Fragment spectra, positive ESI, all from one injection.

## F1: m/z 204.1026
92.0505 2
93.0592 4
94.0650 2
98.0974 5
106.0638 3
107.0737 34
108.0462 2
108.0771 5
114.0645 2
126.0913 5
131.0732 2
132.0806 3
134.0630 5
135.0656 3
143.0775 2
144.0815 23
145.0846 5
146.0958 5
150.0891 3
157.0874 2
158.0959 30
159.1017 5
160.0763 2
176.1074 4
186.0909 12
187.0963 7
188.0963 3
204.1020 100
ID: Ion formula C12H14NO2+; adduct and structure open. Elutes at 0.4 min.
Candidates for C12H13NO2 [M+H]+, with the chance of each: Cc1ccc(Cc2ccc(CO)o2)cn1 (in silico) 0.11; other 0.89
Annotated peaks: 94.0650 C6H8N+; 107.0737 C7H9N+•; 132.0806 C9H10N+ (C3H4O2 lost); 144.0815 C10H10N+ (C2H4O2 lost); 146.0958 C10H12N+ (C2H2O2 lost); 158.0959 C11H12N+ (CH2O2 lost); 160.0763 C10H10NO+ (C2H4O lost); 176.1074 C11H14NO+ (CO lost); 186.0909 C12H12NO+ (H2O lost); 204.1020 C12H14NO2+ (precursor)

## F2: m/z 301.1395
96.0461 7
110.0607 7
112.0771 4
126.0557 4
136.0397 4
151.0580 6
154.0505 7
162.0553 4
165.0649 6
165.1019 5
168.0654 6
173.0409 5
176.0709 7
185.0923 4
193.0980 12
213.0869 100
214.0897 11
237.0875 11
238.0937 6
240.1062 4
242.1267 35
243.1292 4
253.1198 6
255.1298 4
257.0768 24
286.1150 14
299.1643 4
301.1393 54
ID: Likely formula C13H20N2O6 ([M+H]+, ion C13H21N2O6+). Likely class: Carboxylic acids and derivatives. Elutes at 0.5 min.
Annotated peaks: 110.0607 C6H8NO+; 126.0557 C6H8NO2+; 136.0397 C7H6NO2+; 154.0505 C7H8NO3+; 162.0553 C9H8NO2+; 165.0649 C8H9N2O2+; 165.1019 C9H13N2O+; 168.0654 C8H10NO3+; 176.0709 C10H10NO2+; 185.0923 C8H13N2O3+; 193.0980 C10H13N2O2+; 213.0869 C9H13N2O4+ (C4H8O2 lost); 237.0875 C11H13N2O4+ (C2H8O2 lost); 242.1267 C11H18N2O4+•; 253.1198 C12H17N2O4+ (CH4O2 lost); 257.0768 C10H13N2O6+ (C3H8 lost); 286.1150 C12H18N2O6+•; 301.1393 C13H21N2O6+ (precursor)

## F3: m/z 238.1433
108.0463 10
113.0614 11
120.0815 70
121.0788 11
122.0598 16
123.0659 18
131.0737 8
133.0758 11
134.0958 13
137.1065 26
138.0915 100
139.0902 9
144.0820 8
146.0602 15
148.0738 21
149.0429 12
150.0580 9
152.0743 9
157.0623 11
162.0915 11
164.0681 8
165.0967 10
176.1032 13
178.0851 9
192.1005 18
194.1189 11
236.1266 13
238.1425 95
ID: Ion formula C13H20NO3+; adduct and structure open. Elutes at 0.5 min.
Candidates, with the chance of each: 3-tigloyloxy-6-(2'-hydroxy)-tropane, CC=C(C)C(=O)OC1CC2C(O)C(O)C(C1)N2C as [M+H-H2O]+ 0.14; 7-Angelylretronecine, CC=C(C)C(=O)OC1CCN2CC=C(CO)C12 as [M+H]+ 0.05; other 0.81
Annotated peaks: 120.0815 C8H10N+; 122.0598 C7H8NO+; 134.0958 C9H12N+; 138.0915 C8H12NO+; 162.0915 C10H12NO+ (C3H8O2 lost); 238.1425 C13H20NO3+ (precursor)

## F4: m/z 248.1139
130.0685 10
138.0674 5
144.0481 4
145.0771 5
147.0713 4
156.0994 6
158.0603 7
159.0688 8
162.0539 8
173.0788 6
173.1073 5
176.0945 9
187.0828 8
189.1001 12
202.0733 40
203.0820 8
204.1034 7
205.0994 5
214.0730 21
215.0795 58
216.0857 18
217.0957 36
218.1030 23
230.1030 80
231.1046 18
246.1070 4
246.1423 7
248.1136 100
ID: C11H14N5O2+ fits the precursor and fragments; [M+H]+ of C11H13N5O2. Structure not assigned. Elutes at 0.7 min.
Annotated peaks: 162.0539 C7H6N4O+•; 176.0945 C10H12N2O+•; 189.1001 C9H11N5+•; 202.0733 C9H8N5O+ (C2H6O lost); 214.0730 C10H8N5O+ (CH6O lost); 215.0795 C10H9N5O+•; 217.0957 C10H11N5O+•; 218.1030 C10H12N5O+ (CH2O lost); 230.1030 C11H12N5O+ (H2O lost)

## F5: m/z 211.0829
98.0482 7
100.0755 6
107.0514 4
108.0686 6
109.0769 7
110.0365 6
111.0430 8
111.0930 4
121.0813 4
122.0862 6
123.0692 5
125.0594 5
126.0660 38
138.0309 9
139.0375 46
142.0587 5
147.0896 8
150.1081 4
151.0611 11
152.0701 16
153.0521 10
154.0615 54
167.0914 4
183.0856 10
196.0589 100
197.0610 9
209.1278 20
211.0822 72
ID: Ion formula C8H11N4O3+; adduct and structure open. Likely class: Imidazopyrimidines. Elutes at 1.1 min.
Annotated peaks: 100.0755 C5H10NO+; 109.0769 C6H9N2+; 126.0660 C5H8N3O+ (C3H3NO2 lost); 139.0375 C5H5N3O2+•; 151.0611 C6H7N4O+ (C2H4O2 lost); 154.0615 C6H8N3O2+ (C2H3NO lost); 196.0589 C7H8N4O3+•; 211.0822 C8H11N4O3+ (precursor)

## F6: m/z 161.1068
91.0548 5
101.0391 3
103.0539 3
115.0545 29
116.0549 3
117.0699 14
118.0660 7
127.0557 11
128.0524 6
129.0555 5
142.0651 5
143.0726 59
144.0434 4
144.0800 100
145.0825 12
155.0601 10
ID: Ion formula C10H13N2+; adduct and structure open. Likely class: Indoles and derivatives. Elutes at 1.3 min.
Annotated peaks: 91.0548 C7H7+ (C3H6N2 lost); 115.0545 C9H7+ (CH6N2 lost); 117.0699 C9H9+ (CH4N2 lost); 118.0660 C8H8N+ (C2H5N lost); 143.0726 C10H9N+•; 144.0800 C10H10N+ (NH3 lost)

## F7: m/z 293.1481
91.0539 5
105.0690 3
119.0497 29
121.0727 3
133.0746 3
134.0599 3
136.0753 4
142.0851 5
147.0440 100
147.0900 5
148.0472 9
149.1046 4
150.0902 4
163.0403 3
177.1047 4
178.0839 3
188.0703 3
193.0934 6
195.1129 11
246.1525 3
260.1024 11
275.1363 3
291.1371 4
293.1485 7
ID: Likely formula C15H20N2O4 ([M+H]+, ion C15H21N2O4+). Elutes at 1.4 min.
Candidates for C15H20N2O4 [M+H]+, with the chance of each: NCCCCC(NC(=O)C=Cc1ccc(O)cc1)C(=O)O (in silico) 0.11; NC(CCCCNC(=O)C=Cc1ccc(O)cc1)C(=O)O (in silico) 0.03; other 0.86
Annotated peaks: 91.0539 C7H7+; 119.0497 C8H7O+; 136.0753 C8H10NO+; 147.0440 C9H7O2+; 195.1129 C10H15N2O2+ (C5H6O2 lost); 293.1485 C15H21N2O4+ (precursor)

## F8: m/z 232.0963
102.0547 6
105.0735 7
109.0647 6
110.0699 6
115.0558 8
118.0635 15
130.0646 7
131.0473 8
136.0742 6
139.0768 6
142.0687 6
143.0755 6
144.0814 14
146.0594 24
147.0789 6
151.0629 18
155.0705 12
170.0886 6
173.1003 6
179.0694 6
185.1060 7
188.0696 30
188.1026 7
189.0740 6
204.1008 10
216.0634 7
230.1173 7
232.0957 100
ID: Ion formula C13H14NO3+; adduct and structure open. Elutes at 1.4 min.
Annotated peaks: 102.0547 C4H8NO2+; 109.0647 C7H9O+; 130.0646 C9H8N+; 144.0814 C10H10N+ (C3H4O3 lost); 146.0594 C9H8NO+ (C4H6O2 lost); 151.0629 C8H9NO2+•; 155.0705 C8H11O3+ (C5H3N lost); 179.0694 C10H11O3+ (C3H3N lost); 188.0696 C11H10NO2+ (C2H4O lost); 204.1008 C12H14NO2+ (CO lost); 232.0957 C13H14NO3+ (precursor)

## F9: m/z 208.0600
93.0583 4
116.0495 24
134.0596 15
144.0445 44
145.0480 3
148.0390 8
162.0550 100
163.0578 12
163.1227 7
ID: Likely formula C10H9NO4 ([M+H]+, ion C10H10NO4+). Likely class: Indoles and derivatives. Elutes at 1.6 min.
Candidates for C10H9NO4 [M+H]+, with the chance of each: 2-(7-hydroxy-2-oxo-1,3-dihydroindol-3-yl)acetic acid, O=C(O)CC1C(=O)Nc2c(O)cccc21 0.14; 2-(6-hydroxy-2-oxo-1,3-dihydroindol-3-yl)acetic acid, O=C(O)CC1C(=O)Nc2cc(O)ccc21 0.05; 2-(5-hydroxy-2-oxo-1,3-dihydroindol-3-yl)acetic acid, O=C(O)CC1C(=O)Nc2ccc(O)cc21 (in silico) 0.03; other 0.78
Annotated peaks: 116.0495 C8H6N+ (C2H4O4 lost); 134.0596 C8H8NO+ (C2H2O3 lost); 144.0445 C9H6NO+ (CH2O2 + H2O lost); 148.0390 C8H6NO2+ (C2H4O2 lost); 162.0550 C9H8NO2+ (CH2O2 lost)

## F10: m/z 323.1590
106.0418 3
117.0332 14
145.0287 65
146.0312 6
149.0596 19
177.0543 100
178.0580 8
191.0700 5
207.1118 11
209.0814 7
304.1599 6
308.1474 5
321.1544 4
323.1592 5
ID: Likely formula C16H22N2O5 ([M+H]+, ion C16H23N2O5+). Elutes at 2.2 min.
Annotated peaks: 117.0332 C8H5O+; 145.0287 C9H5O2+; 149.0596 C9H9O2+; 177.0543 C10H9O3+; 191.0700 C11H11O3+; 207.1118 C11H15N2O2+; 209.0814 C11H13O4+

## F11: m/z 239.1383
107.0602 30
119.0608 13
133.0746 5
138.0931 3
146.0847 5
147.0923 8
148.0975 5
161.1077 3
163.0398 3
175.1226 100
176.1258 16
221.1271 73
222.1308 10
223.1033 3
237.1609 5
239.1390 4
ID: Ion formula C12H19N2O3+; adduct and structure open. Elutes at 2.3 min.
Annotated peaks: 107.0602 C6H7N2+; 119.0608 C7H7N2+; 147.0923 C9H11N2+ (C3H8O3 lost); 148.0975 C6H14NO3+ (C6H5N lost); 175.1226 C11H15N2+ (CH2O2 + H2O lost); 221.1271 C12H17N2O2+ (H2O lost); 239.1390 C12H19N2O3+ (precursor)

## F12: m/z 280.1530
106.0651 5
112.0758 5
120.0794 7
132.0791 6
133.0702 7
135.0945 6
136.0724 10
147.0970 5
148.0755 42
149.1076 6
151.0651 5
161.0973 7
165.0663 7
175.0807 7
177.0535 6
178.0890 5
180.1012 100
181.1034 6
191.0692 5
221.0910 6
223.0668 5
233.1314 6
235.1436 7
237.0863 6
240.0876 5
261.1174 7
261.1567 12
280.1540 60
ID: Ion formula C15H22NO4+; adduct and structure open. Elutes at 2.4 min.
Annotated peaks: 106.0651 C7H8N+; 112.0758 C6H10NO+; 148.0755 C9H10NO+; 177.0535 C10H9O3+; 180.1012 C10H14NO2+; 191.0692 C11H11O3+ (C4H11NO lost); 280.1540 C15H22NO4+ (precursor)

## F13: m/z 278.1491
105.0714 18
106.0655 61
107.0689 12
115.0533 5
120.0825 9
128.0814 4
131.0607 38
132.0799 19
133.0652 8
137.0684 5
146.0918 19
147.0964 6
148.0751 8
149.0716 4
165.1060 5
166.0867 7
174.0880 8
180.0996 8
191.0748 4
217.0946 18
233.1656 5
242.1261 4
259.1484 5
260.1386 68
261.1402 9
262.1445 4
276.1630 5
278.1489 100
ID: Best ion formula, uncertain: C14H20N3O3+. Elutes at 2.8 min.
Annotated peaks: 106.0655 C7H8N+; 115.0533 C9H7+; 128.0814 C5H10N3O+; 131.0607 C8H7N2+; 132.0799 C9H10N+; 146.0918 C5H12N3O2+; 148.0751 C9H10NO+; 149.0716 C8H9N2O+; 166.0867 C9H12NO2+; 174.0880 C6H12N3O3+; 260.1386 C14H18N3O2+ (H2O lost); 278.1489 C14H20N3O3+ (precursor)

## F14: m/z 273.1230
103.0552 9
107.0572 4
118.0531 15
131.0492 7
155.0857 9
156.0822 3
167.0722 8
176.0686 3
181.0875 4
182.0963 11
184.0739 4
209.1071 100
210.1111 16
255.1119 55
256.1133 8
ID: Likely formula C15H16N2O3 ([M+H]+, ion C15H17N2O3+). Likely class: Carboxylic acids and derivatives. Elutes at 2.8 min.
Annotated peaks: 103.0552 C8H7+; 118.0531 C7H6N2+•; 131.0492 C9H7O+; 155.0857 C12H11+; 182.0963 C13H12N+ (C2H5NO3 lost); 209.1071 C14H13N2+ (CH2O2 + H2O lost); 255.1119 C15H15N2O2+ (H2O lost)

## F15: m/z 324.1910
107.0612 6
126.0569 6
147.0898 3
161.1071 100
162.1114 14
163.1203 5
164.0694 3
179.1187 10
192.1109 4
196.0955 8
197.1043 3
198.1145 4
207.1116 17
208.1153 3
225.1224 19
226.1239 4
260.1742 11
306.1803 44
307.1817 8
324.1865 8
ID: Best ion formula, uncertain: C16H26N3O4+. Elutes at 2.8 min.
Annotated peaks: 107.0612 C6H7N2+; 161.1071 C10H13N2+; 179.1187 C10H15N2O+; 207.1116 C11H15N2O2+; 225.1224 C11H17N2O3+ (C5H9NO lost); 260.1742 C15H22N3O+ (CH2O2 + H2O lost); 306.1803 C16H24N3O3+ (H2O lost)

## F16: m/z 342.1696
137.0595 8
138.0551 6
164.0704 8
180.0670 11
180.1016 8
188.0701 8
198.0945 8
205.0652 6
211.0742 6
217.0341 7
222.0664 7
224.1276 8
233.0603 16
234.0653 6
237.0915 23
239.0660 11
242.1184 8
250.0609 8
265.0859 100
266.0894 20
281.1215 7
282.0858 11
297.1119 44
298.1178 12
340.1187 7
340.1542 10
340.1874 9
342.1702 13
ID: Ion formula C20H24NO4+; adduct and structure open. Likely class: Aporphines. Elutes at 3.4 min.
Annotated peaks: 137.0595 C8H9O2+; 138.0551 C7H8NO2+; 164.0704 C9H10NO2+; 180.1016 C10H14NO2+; 188.0701 C11H10NO2+; 211.0742 C14H11O2+; 224.1276 C12H18NO3+; 237.0915 C16H13O2+; 242.1184 C15H16NO2+; 265.0859 C17H13O3+ (C3H11NO lost); 297.1119 C18H17O4+ (C2H7N lost); 342.1702 C20H24NO4+ (precursor)

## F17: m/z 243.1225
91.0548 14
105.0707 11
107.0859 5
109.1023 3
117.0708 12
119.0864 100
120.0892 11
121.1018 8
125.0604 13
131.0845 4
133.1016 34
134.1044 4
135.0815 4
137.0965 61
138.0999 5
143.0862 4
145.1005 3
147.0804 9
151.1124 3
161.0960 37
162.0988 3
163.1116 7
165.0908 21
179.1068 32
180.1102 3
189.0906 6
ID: Ion formula C12H19O5+; adduct and structure open. Elutes at 3.4 min.
Annotated peaks: 91.0548 C7H7+; 105.0707 C8H9+; 107.0859 C8H11+; 117.0708 C9H9+; 119.0864 C9H11+; 121.1018 C9H13+; 125.0604 C7H9O2+; 131.0845 C10H11+; 133.1016 C10H13+; 137.0965 C9H13O+; 143.0862 C11H11+; 147.0804 C10H11O+ (C2H8O4 lost); 161.0960 C11H13O+ (CH6O4 lost); 163.1116 C11H15O+ (CH4O4 lost); 165.0908 C10H13O2+ (C2H6O3 lost); 179.1068 C11H15O2+ (CH2O2 + H2O lost); 189.0906 C12H13O2+ (3 H2O lost)

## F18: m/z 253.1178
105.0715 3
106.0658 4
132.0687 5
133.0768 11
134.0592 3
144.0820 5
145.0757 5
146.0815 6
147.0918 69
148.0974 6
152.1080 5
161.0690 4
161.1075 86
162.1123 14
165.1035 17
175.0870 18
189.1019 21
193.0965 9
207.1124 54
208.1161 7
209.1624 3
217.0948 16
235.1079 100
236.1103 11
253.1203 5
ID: Likely formula C12H16N2O4 ([M+H]+, ion C12H17N2O4+). Likely class: Diazines. Elutes at 3.5 min.
Candidates for C12H16N2O4 [M+H]+, with the chance of each: 3-ethyl-2,5-pyrazinedipropanoic acid, CCc1nc(CCC(=O)O)cnc1CCC(=O)O 0.43; Cc1nc(CCC(=O)O)c(C)nc1CCC(=O)O 0.11; O=C(O)CCCc1cnc(CCCC(=O)O)cn1 (in silico) 0.03; other 0.43
Annotated peaks: 106.0658 C7H8N+; 133.0768 C8H9N2+; 145.0757 C9H9N2+; 146.0815 C6H12NO3+; 147.0918 C9H11N2+; 161.1075 C10H13N2+ (C2H4O4 lost); 175.0870 C10H11N2O+ (C2H6O3 lost); 189.1019 C11H13N2O+ (CH2O2 + H2O lost); 193.0965 C10H13N2O2+ (C2H4O2 lost); 207.1124 C11H15N2O2+ (CH2O2 lost); 235.1079 C12H15N2O3+ (H2O lost); 253.1203 C12H17N2O4+ (precursor)

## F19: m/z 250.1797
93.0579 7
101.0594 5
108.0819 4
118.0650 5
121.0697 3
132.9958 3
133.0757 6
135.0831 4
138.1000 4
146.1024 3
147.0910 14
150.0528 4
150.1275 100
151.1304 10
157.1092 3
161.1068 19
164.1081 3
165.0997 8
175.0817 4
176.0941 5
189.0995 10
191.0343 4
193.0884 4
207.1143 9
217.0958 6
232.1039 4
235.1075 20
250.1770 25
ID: Ion formula C15H24NO2+; adduct and structure open. Elutes at 3.6 min.
Candidates for C15H23NO2 [M+H]+, with the chance of each: N-(4-butylphenyl)-5-hydroxypentanamide, CCCCc1ccc(NC(=O)CCCCO)cc1 0.34; other 0.66
Annotated peaks: 101.0594 C5H9O2+; 118.0650 C8H8N+; 150.1275 C10H16N+

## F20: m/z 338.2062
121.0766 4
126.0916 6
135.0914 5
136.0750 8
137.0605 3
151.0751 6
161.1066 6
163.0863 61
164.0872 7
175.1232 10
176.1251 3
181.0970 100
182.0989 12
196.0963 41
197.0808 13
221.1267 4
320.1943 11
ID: Best ion formula, uncertain: C17H28N3O4+. Elutes at 3.6 min.
Annotated peaks: 121.0766 C7H9N2+; 126.0916 C7H12NO+; 135.0914 C8H11N2+; 136.0750 C8H10NO+; 151.0751 C9H11O2+; 161.1066 C10H13N2+; 163.0863 C9H11N2O+; 175.1232 C11H15N2+; 181.0970 C9H13N2O2+; 196.0963 C10H14NO3+; 197.0808 C10H13O4+

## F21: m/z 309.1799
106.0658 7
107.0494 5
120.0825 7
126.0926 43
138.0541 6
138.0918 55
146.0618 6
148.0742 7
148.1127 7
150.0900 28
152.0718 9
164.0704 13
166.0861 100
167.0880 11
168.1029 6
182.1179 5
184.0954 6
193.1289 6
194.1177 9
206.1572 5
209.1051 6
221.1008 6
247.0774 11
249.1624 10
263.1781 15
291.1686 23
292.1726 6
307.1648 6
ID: Ion formula C16H25N2O4+; adduct and structure open. Elutes at 4.3 min.
Annotated peaks: 106.0658 C7H8N+; 107.0494 C7H7O+; 138.0541 C7H8NO2+; 138.0918 C8H12NO+; 148.1127 C10H14N+; 164.0704 C9H10NO2+; 166.0861 C9H12NO2+; 168.1029 C9H14NO2+; 182.1179 C10H16NO2+; 194.1177 C11H16NO2+; 291.1686 C16H23N2O3+ (H2O lost)

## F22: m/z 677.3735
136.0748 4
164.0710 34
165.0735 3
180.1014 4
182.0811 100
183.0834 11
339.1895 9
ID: Unknown. Elutes at 4.4 min.

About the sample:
Source: Homo sapiens
Mass spectrometer: maXis
Preparation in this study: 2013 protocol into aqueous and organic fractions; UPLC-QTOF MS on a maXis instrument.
Method: aqueous extract, maXis
Material: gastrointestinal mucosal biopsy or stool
Project: Human dataset
